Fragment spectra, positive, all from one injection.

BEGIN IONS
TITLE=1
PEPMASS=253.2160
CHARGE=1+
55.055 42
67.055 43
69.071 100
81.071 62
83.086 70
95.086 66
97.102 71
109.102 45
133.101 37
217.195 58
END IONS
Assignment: Ion formula C16H29O2+; adduct and structure open. Likely class: Fatty Acyls. It comes off at 227 s.
Fragment ions: 55.055 C4H7+ loss of C12H22O2 | 67.055 C5H7+ loss of C11H22O2 | 69.071 C5H9+ loss of C11H20O2 | 81.071 C6H9+ loss of C10H20O2 | 83.086 C6H11+ loss of C10H18O2 | 95.086 C7H11+ loss of C9H18O2 | 97.102 C7H13+ loss of C9H16O2 | 109.102 C8H13+ loss of C8H16O2 | 133.101 C10H13+ loss of C6H16O2 | 217.195 C16H25+ loss of 2 H2O

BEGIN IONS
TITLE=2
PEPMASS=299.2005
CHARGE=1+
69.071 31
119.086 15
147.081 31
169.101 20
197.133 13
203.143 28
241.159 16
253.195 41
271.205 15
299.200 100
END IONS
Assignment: Ion formula C20H27O2+; adduct and structure open. Likely class: Prenol lipids. It comes off at 229 s.
Candidates for C20H28O3 [M+H-H2O]+, with the chance of each: CC(C)(O)c1ccc2c(c1)CCC1C(C)(C(=O)O)CCCC21C 12% | CC(C)c1ccc2c(c1)C(O)CC1C(C)(C(=O)O)CCCC21C 3% | none of these 85%
Fragment ions: 69.071 C5H9+ | 119.086 C9H11+ loss of C11H16O2 | 147.081 C10H11O+ loss of C10H16O | 169.101 C13H13+ loss of C7H14O2 | 197.133 C15H17+ loss of C5H10O2 | 203.143 C14H19O+ loss of C6H8O | 241.159 C17H21O+ loss of C3H6O | 253.195 C19H25+ loss of CH2O2 | 271.205 C19H27O+ loss of CO | 299.200 C20H27O2+ precursor

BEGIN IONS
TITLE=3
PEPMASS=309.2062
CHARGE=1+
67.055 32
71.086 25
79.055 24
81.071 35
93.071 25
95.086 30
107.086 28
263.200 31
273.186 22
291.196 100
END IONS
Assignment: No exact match. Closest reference: FA 18:2;O3 ([M+H-2H2O]+ 293.2111), shifted by +15.9949 (+O). Ion formula C18H29O4+. The link is tentative. It comes off at 232 s.
Fragment ions: 67.055 C5H7+ | 79.055 C6H7+ | 81.071 C6H9+ | 93.071 C7H9+ | 95.086 C7H11+ | 107.086 C8H11+ | 263.200 C17H27O2+ loss of CH2O2 | 273.186 C18H25O2+ loss of 2 H2O | 291.196 C18H27O3+ loss of H2O

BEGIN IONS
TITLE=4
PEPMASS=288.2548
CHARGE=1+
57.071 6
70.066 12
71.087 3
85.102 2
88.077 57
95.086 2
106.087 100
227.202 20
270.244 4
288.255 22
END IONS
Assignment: Lauryl diethanolamide, C16H33NO3, [M+H]+, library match (level 2). SMILES C(O)CN(CCO)C(=O)CCCCCCCCCCC Chain isomers are possible. Compound class: Fatty Acyls. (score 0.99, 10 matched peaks). It comes off at 241 s.
Fragment ions: 57.071 C4H9+ | 70.066 C4H8N+ | 71.087 C5H11+ | 85.102 C6H13+ | 88.077 C4H10NO+ | 95.086 C7H11+ loss of C9H23NO3 | 106.087 C4H12NO2+ loss of C12H22O | 227.202 C14H27O2+ loss of C2H7NO | 270.244 C16H32NO2+ loss of H2O | 288.255 C16H34NO3+ precursor

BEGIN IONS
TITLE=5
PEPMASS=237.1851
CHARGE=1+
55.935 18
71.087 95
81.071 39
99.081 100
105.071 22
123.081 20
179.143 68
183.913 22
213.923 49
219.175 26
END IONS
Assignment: Ion C15H25O2+, likely [M+H]+ of C15H24O2; structure open. It comes off at 250 s.
Fragment ions: 71.087 C5H11+ loss of C10H14O2 | 81.071 C6H9+ loss of C9H16O2 | 99.081 C6H11O+ loss of C9H14O | 105.071 C8H9+ loss of C7H16O2 | 123.081 C8H11O+ loss of C7H14O | 179.143 C12H19O+ loss of C3H6O | 219.175 C15H23O+ loss of H2O

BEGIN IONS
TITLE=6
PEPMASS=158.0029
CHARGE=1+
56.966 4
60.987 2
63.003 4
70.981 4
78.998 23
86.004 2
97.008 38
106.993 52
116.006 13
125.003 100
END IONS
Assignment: Unknown. It comes off at 252 s.

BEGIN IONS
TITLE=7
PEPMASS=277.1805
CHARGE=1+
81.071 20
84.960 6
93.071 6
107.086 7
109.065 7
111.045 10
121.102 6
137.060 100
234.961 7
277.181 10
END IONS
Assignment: Ion formula C17H25O3+; adduct and structure open. It comes off at 252 s.
Fragment ions: 81.071 C6H9+ loss of C11H16O3 | 93.071 C7H9+ loss of C10H16O3 | 107.086 C8H11+ loss of C9H14O3 | 109.065 C7H9O+ loss of C10H16O2 | 111.045 C6H7O2+ loss of C11H18O | 121.102 C9H13+ loss of C8H12O3 | 137.060 C8H9O2+ loss of C9H16O | 277.181 C17H25O3+ precursor

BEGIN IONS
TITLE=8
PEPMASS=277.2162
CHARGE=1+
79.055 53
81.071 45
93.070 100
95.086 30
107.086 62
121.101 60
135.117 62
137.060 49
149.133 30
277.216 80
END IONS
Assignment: Ion formula C18H29O2+; adduct and structure open. Likely class: Fatty Acyls. It comes off at 254 s.
Fragment ions: 79.055 C6H7+ loss of C12H22O2 | 81.071 C6H9+ loss of C12H20O2 | 93.070 C7H9+ loss of C11H20O2 | 95.086 C7H11+ loss of C11H18O2 | 107.086 C8H11+ loss of C10H18O2 | 121.101 C9H13+ loss of C9H16O2 | 135.117 C10H15+ loss of C8H14O2 | 137.060 C8H9O2+ loss of C10H20 | 149.133 C11H17+ loss of C7H12O2 | 277.216 C18H29O2+ precursor

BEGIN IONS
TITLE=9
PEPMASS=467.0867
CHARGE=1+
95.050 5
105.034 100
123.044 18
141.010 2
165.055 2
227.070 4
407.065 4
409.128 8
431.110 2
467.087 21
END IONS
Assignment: Ion C23H21ClNaO7+, likely [M+Na]+ of C23H21ClO7; structure open. Likely class: Benzene and substituted derivatives. It comes off at 254 s.
Candidates for C23H21ClO7 [M+Na]+, with the chance of each: CC(=O)OC1C(COC(=O)c2ccccc2)=CC(Cl)C(O)C1OC(=O)c1ccccc1 16% | CC(=O)OC1C(OC(=O)c2ccccc2)C=CC(Cl)C1(O)COC(=O)c1ccccc1 (in silico) 12% | CC(=O)OC1C=CC(Cl)C(O)(COC(=O)c2ccccc2)C1OC(=O)c1ccccc1 (in silico) 6% | none of these 66%
Fragment ions: 95.050 C6H7O+ | 105.034 C7H5O+ | 123.044 C7H7O2+ | 407.065 C21H17ClNaO5+ loss of C2H4O2 | 409.128 C23H21O7+ loss of ClNa | 467.087 C23H21ClNaO7+ precursor

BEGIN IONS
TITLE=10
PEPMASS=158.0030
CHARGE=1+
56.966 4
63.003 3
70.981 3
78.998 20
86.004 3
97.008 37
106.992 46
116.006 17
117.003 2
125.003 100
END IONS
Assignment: Not annotated. It comes off at 254 s.

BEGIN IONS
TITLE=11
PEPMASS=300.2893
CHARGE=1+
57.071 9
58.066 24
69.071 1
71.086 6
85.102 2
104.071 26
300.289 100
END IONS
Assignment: Ion formula C18H38NO2+; adduct and structure open. It comes off at 255 s.
Candidates, with the chance of each: laurcetium, CCCCCCCCCCCC[N+](C)(C)CC(=O)OCC as [M]+ 6% | carboxymethyl-dimethyl-tetradecylazanium, CCCCCCCCCCCCCC[N+](C)(C)CC(=O)O as [M+H]+ 4% | none of these 90%
Fragment ions: 57.071 C4H9+ | 58.066 C3H8N+ | 71.086 C5H11+ | 85.102 C6H13+ | 104.071 C4H10NO2+ loss of C14H28 | 300.289 C18H38NO2+ precursor

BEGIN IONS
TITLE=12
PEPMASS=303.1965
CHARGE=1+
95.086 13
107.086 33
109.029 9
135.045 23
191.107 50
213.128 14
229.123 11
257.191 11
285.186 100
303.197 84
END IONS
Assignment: Ion formula C19H27O3+; adduct and structure open. It comes off at 261 s.
Fragment ions: 95.086 C7H11+ | 107.086 C8H11+ loss of C11H16O3 | 109.029 C6H5O2+ loss of C13H22O | 135.045 C8H7O2+ loss of C11H20O | 191.107 C12H15O2+ loss of C7H12O | 213.128 C15H17O+ loss of C4H10O2 | 229.123 C15H17O2+ loss of C4H10O | 257.191 C18H25O+ loss of CH2O2 | 285.186 C19H25O2+ loss of H2O | 303.197 C19H27O3+ precursor

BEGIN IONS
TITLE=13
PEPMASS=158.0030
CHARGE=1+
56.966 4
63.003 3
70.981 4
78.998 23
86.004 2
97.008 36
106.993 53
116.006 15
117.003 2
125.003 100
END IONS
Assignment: Unassigned. It comes off at 262 s.

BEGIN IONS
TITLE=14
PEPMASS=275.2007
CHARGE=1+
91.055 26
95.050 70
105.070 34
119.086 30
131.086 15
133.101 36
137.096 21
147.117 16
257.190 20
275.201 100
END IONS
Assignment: Ion formula C18H27O2+; adduct and structure open. Likely class: Fatty Acyls. It comes off at 262 s.
Fragment ions: 91.055 C7H7+ loss of C11H20O2 | 95.050 C6H7O+ loss of C12H20O | 105.070 C8H9+ loss of C10H18O2 | 119.086 C9H11+ loss of C9H16O2 | 131.086 C10H11+ loss of C8H16O2 | 133.101 C10H13+ loss of C8H14O2 | 137.096 C9H13O+ loss of C9H14O | 147.117 C11H15+ loss of C7H12O2 | 257.190 C18H25O+ loss of H2O | 275.201 C18H27O2+ precursor

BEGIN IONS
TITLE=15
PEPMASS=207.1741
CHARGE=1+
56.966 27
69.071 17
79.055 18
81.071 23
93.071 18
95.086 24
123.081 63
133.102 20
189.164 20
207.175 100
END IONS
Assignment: Ion formula C14H23O+; adduct and structure open. It comes off at 264 s.
Fragment ions: 69.071 C5H9+ loss of C9H14O | 79.055 C6H7+ loss of C8H16O | 81.071 C6H9+ loss of C8H14O | 93.071 C7H9+ loss of C7H14O | 95.086 C7H11+ loss of C7H12O | 123.081 C8H11O+ loss of C6H12 | 133.102 C10H13+ loss of C4H10O | 189.164 C14H21+ loss of H2O | 207.175 C14H23O+ precursor

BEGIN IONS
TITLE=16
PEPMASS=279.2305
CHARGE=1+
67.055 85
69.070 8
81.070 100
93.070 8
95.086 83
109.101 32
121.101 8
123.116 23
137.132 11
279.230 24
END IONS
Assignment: Ion formula C18H31O2+; adduct and structure open. Likely class: Fatty Acyls. It comes off at 273 s.
Fragment ions: 67.055 C5H7+ | 69.070 C5H9+ | 81.070 C6H9+ loss of C12H22O2 | 93.070 C7H9+ loss of C11H22O2 | 95.086 C7H11+ loss of C11H20O2 | 109.101 C8H13+ loss of C10H18O2 | 121.101 C9H13+ loss of C9H18O2 | 123.116 C9H15+ loss of C9H16O2 | 137.132 C10H17+ loss of C8H14O2 | 279.230 C18H31O2+ precursor

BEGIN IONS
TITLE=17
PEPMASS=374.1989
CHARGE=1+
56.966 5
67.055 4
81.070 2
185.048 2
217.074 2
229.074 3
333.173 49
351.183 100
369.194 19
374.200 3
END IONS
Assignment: Unassigned. It comes off at 284 s.

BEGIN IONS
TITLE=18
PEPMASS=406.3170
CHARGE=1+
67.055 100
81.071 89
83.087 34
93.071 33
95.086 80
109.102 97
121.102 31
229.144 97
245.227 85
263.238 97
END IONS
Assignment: Ion C21H44NO6+, likely [M+NH4]+ of C21H40O6; structure open. It comes off at 288 s.
Fragment ions: 67.055 C5H7+ | 81.071 C6H9+ | 83.087 C6H11+ | 93.071 C7H9+ | 95.086 C7H11+ | 109.102 C8H13+ | 121.102 C9H13+ | 245.227 C18H29+ loss of C3H15NO6 | 263.238 C18H31O+ loss of C3H13NO5

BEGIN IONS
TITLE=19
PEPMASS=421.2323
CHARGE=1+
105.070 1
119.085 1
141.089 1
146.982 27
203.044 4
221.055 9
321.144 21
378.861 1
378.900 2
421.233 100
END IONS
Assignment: Ion C18H39NaO7P+, likely [M+Na]+ of C18H39O7P; structure open. Likely class: Organic phosphoric acids and derivatives. It comes off at 289 s.
Candidates for C18H39O7P [M+Na]+, with the chance of each: Tri(butoxyethyl)phosphate, CCCCOCCOP(=O)(OCCOCCCC)OCCOCCCC 17% | none of these 83%
Fragment ions: 141.089 C6H14NaO2+ | 146.982 C2H5NaO4P+ | 203.044 C6H13NaO4P+ | 221.055 C6H15NaO5P+ | 321.144 C12H27NaO6P+ loss of C6H12O | 421.233 C18H39NaO7P+ precursor

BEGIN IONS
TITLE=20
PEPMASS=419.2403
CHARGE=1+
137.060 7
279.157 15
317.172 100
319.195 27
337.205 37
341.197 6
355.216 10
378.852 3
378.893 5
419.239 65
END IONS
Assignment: Ion C22H36NaO6+, likely [M+Na]+ of C22H36O6; structure open. It comes off at 297 s.
Fragment ions: 137.060 C8H9O2+ | 279.157 C14H24NaO4+ loss of C8H12O2 | 317.172 C17H26NaO4+ loss of C5H10O2 | 337.205 C19H29O5+ loss of C3H7NaO | 355.216 C19H31O6+ loss of C3H5Na | 419.239 C22H36NaO6+ precursor

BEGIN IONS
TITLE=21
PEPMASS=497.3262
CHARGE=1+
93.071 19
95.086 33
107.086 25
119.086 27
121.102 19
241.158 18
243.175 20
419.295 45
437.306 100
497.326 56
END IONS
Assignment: Ion formula C31H45O5+; adduct and structure open. It comes off at 298 s.
Fragment ions: 93.071 C7H9+ | 95.086 C7H11+ | 107.086 C8H11+ | 119.086 C9H11+ | 121.102 C9H13+ | 241.158 C17H21O+ | 243.175 C17H23O+ | 419.295 C29H39O2+ loss of C2H6O3 | 437.306 C29H41O3+ loss of C2H4O2 | 497.326 C31H45O5+ precursor

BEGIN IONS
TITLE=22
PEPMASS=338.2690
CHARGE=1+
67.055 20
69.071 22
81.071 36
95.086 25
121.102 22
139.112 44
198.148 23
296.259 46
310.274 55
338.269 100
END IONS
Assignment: Ion formula C20H36NO3+; adduct and structure open. It comes off at 303 s.
Fragment ions: 67.055 C5H7+ | 69.071 C5H9+ | 81.071 C6H9+ | 95.086 C7H11+ | 121.102 C9H13+ | 139.112 C9H15O+ loss of C11H21NO2 | 198.148 C11H20NO2+ loss of C9H16O | 296.259 C18H34NO2+ loss of C2H2O | 310.274 C19H36NO2+ loss of CO | 338.269 C20H36NO3+ precursor

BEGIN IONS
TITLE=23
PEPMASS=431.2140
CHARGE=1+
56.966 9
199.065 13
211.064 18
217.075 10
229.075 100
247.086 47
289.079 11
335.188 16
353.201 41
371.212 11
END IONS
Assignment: Not annotated. It comes off at 304 s.

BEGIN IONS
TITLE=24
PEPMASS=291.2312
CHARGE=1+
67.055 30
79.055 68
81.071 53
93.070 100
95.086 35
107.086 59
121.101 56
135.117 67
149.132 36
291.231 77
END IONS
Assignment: Ion formula C19H31O2+; adduct and structure open. Likely class: Fatty Acyls. It comes off at 308 s.
Fragment ions: 67.055 C5H7+ | 79.055 C6H7+ | 81.071 C6H9+ | 93.070 C7H9+ loss of C12H22O2 | 95.086 C7H11+ loss of C12H20O2 | 107.086 C8H11+ loss of C11H20O2 | 121.101 C9H13+ loss of C10H18O2 | 135.117 C10H15+ loss of C9H16O2 | 149.132 C11H17+ loss of C8H14O2 | 291.231 C19H31O2+ precursor

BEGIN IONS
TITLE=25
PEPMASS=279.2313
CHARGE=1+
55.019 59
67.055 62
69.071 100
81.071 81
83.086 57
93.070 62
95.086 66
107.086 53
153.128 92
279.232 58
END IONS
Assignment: Ion formula C18H31O2+; adduct and structure open. Likely class: Fatty Acyls. It comes off at 309 s.
Fragment ions: 55.019 C3H3O+ | 67.055 C5H7+ | 69.071 C5H9+ | 81.071 C6H9+ loss of C12H22O2 | 83.086 C6H11+ loss of C12H20O2 | 93.070 C7H9+ loss of C11H22O2 | 95.086 C7H11+ loss of C11H20O2 | 107.086 C8H11+ loss of C10H20O2 | 153.128 C10H17O+ loss of C8H14O | 279.232 C18H31O2+ precursor

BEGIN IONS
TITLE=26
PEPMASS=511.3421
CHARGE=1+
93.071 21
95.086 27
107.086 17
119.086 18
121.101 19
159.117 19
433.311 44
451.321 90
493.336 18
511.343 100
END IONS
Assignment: Ion formula C32H47O5+; adduct and structure open. It comes off at 312 s.
Fragment ions: 93.071 C7H9+ | 95.086 C7H11+ | 107.086 C8H11+ | 119.086 C9H11+ | 121.101 C9H13+ | 159.117 C12H15+ | 433.311 C30H41O2+ loss of C2H6O3 | 451.321 C30H43O3+ loss of C2H4O2 | 493.336 C32H45O4+ loss of H2O | 511.343 C32H47O5+ precursor

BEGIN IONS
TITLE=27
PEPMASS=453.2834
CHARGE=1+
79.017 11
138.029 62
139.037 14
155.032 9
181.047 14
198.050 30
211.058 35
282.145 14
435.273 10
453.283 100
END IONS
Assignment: Ion C23H42NaO7+, likely [M+Na]+ of C23H42O7; structure open. It comes off at 313 s.
Fragment ions: 79.017 C3H4NaO+ | 139.037 C5H8NaO3+ | 155.032 C5H8NaO4+ | 181.047 C7H10NaO4+ | 211.058 C8H12NaO5+ | 435.273 C23H40NaO6+ loss of H2O | 453.283 C23H42NaO7+ precursor

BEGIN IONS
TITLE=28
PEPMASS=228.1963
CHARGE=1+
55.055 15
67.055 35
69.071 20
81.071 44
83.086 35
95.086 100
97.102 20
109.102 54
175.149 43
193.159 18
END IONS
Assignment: Ion formula C13H26NO2+; adduct and structure open. Likely class: Fatty Acyls. It comes off at 332 s.
Fragment ions: 55.055 C4H7+ loss of C9H19NO2 | 67.055 C5H7+ loss of C8H19NO2 | 69.071 C5H9+ loss of C8H17NO2 | 81.071 C6H9+ loss of C7H17NO2 | 83.086 C6H11+ loss of C7H15NO2 | 95.086 C7H11+ loss of C6H15NO2 | 97.102 C7H13+ loss of C6H13NO2 | 109.102 C8H13+ loss of C5H13NO2 | 175.149 C13H19+ loss of 2 H2O + NH3 | 193.159 C13H21O+ loss of H2O + NH3

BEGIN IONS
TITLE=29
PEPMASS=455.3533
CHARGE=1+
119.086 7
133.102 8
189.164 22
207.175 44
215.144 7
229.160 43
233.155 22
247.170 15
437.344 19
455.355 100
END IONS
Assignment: Ion formula C30H47O3+; adduct and structure open. Likely class: Prenol lipids. It comes off at 335 s.
Fragment ions: 119.086 C9H11+ | 133.102 C10H13+ | 189.164 C14H21+ | 207.175 C14H23O+ | 215.144 C15H19O+ | 229.160 C16H21O+ | 233.155 C15H21O2+ | 247.170 C16H23O2+ | 437.344 C30H45O2+ loss of H2O | 455.355 C30H47O3+ precursor

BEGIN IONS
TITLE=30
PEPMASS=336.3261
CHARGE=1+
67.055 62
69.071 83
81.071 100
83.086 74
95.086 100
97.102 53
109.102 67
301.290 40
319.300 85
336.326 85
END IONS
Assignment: Ion formula C22H42NO+; adduct and structure open. It comes off at 335 s.
Fragment ions: 67.055 C5H7+ | 69.071 C5H9+ | 81.071 C6H9+ | 83.086 C6H11+ | 95.086 C7H11+ | 97.102 C7H13+ | 109.102 C8H13+ | 301.290 C22H37+ loss of H2O + NH3 | 319.300 C22H39O+ loss of NH3 | 336.326 C22H42NO+ precursor

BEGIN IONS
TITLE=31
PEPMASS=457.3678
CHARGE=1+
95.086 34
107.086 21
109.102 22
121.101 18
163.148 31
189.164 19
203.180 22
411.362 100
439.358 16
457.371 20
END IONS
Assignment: Ion C30H49O3+, likely [M+H]+ of C30H48O3; structure open. Likely class: Prenol lipids. It comes off at 342 s.
Candidates for C30H48O3 [M+H]+, with the chance of each: Oleanolic acid, CC1(C)CCC2(C(=O)O)CCC3(C)C(=CCC4C5(C)CCC(O)C(C)(C)C5CCC43C)C2C1 30% | Ursolic acid, CC1CCC2(C(=O)O)CCC3(C)C(=CCC4C5(C)CCC(O)C(C)(C)C5CCC43C)C2C1C 15% | CC(C)=C1CCC2(C(=O)O)CCC3(C)C(CCC4C5(C)CCC(O)C(C)(C)C5CCC43C)C12 8% | 28-oxoallobetulin, CC1(C)CCC23CCC4(C)C(CCC5C6(C)CCC(O)C(C)(C)C6CCC54C)C2C1OC3=O 4% | Maprounic acid, CC1(C)CCC2(C(=O)O)CC=C3C(C)(CCC4C3(C)CCC3C(C)(C)C(O)CCC43C)C2C1 3% | none of these 40%
Fragment ions: 95.086 C7H11+ | 107.086 C8H11+ | 109.102 C8H13+ | 121.101 C9H13+ | 163.148 C12H19+ | 189.164 C14H21+ | 203.180 C15H23+ | 411.362 C29H47O+ loss of CH2O2 | 439.358 C30H47O2+ loss of H2O | 457.371 C30H49O3+ precursor

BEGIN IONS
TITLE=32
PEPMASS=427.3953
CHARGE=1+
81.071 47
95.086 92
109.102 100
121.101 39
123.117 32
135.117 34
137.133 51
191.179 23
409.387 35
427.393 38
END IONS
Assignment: Ion C30H51O+, likely [M+H]+ of C30H50O; structure open. Likely class: Prenol lipids. It comes off at 368 s.
Candidates for C30H50O [M+H]+, with the chance of each: Friedelin, CC1C(=O)CCC2C1(C)CCC1C2(C)CCC2(C)C3CC(C)(C)CCC3(C)CCC12C 29% | Germanicol, CC1(C)C=C2C3CCC4C5(C)CCC(O)C(C)(C)C5CCC4(C)C3(C)CCC2(C)CC1 8% | CC1C(=O)CCC2C1(C)CCC1(C)C3(C)CCC4(C)CCC(C)(C)CC4C3CCC21C 5% | CC1CC(C)(C)CC2C1CCC1(C)C3CCC4(C)C(C)C(=O)CCC4C3(C)CCC21C 3% | none of these 55%
Fragment ions: 81.071 C6H9+ | 95.086 C7H11+ | 109.102 C8H13+ | 121.101 C9H13+ | 123.117 C9H15+ | 135.117 C10H15+ | 137.133 C10H17+ | 191.179 C14H23+ | 409.387 C30H49+ loss of H2O | 427.393 C30H51O+ precursor

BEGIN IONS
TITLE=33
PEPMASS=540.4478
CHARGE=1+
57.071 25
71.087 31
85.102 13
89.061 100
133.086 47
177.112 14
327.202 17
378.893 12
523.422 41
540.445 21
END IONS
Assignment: Ion C28H62NO8+, likely [M+NH4]+ of C28H58O8; structure open. Likely class: Organooxygen compounds. It comes off at 369 s.
Candidates for C28H58O8 [M+NH4]+, with the chance of each: CCCCCCCCCCCCCCOCCOCCOCCOCCOCCOCCOCCO 53% | none of these 47%
Fragment ions: 57.071 C4H9+ | 71.087 C5H11+ | 85.102 C6H13+ | 327.202 C14H31O8+ | 523.422 C28H59O8+ loss of NH3 | 540.445 C28H62NO8+ precursor

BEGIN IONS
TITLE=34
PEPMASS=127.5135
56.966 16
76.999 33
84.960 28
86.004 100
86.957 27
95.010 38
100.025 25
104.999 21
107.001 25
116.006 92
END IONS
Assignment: Not annotated. It comes off at 371 s.

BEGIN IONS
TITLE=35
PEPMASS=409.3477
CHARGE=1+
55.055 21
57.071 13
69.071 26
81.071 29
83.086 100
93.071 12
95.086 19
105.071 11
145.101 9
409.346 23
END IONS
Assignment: Ion formula C29H45O+; adduct and structure open. Likely class: Steroids and steroid derivatives. It comes off at 381 s.
Fragment ions: 55.055 C4H7+ | 57.071 C4H9+ | 69.071 C5H9+ | 81.071 C6H9+ | 83.086 C6H11+ | 93.071 C7H9+ | 95.086 C7H11+ | 105.071 C8H9+ | 145.101 C11H13+ | 409.346 C29H45O+ precursor

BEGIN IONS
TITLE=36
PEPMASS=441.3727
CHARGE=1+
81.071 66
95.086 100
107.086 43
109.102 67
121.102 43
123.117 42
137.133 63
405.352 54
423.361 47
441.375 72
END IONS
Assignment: Ion formula C30H49O2+; adduct and structure open. Likely class: Prenol lipids. It comes off at 389 s.
Fragment ions: 81.071 C6H9+ | 95.086 C7H11+ | 107.086 C8H11+ | 109.102 C8H13+ | 121.102 C9H13+ | 123.117 C9H15+ | 137.133 C10H17+ | 405.352 C30H45+ loss of 2 H2O | 423.361 C30H47O+ loss of H2O | 441.375 C30H49O2+ precursor

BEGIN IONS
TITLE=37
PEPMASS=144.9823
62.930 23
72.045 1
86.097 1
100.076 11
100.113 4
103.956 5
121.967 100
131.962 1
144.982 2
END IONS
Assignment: Unassigned. It comes off at 391 s.

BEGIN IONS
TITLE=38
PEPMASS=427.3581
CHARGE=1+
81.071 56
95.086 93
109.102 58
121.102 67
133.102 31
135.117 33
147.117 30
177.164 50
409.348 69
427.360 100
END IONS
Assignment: Ion formula C29H47O2+; adduct and structure open. It comes off at 393 s.
Fragment ions: 81.071 C6H9+ | 95.086 C7H11+ | 109.102 C8H13+ | 121.102 C9H13+ | 133.102 C10H13+ | 135.117 C10H15+ | 147.117 C11H15+ | 177.164 C13H21+ | 409.348 C29H45O+ loss of H2O | 427.360 C29H47O2+ precursor

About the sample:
Organism or sample type: Tabernaemontana coffeoides
MS platform: Q Exactive
Preparation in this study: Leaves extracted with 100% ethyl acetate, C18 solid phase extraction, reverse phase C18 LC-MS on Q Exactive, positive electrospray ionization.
Material: leaves
Extract: ethyl acetate (100%)
Method: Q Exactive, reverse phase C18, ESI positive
Study: sdiv ecometabolomics toydataset
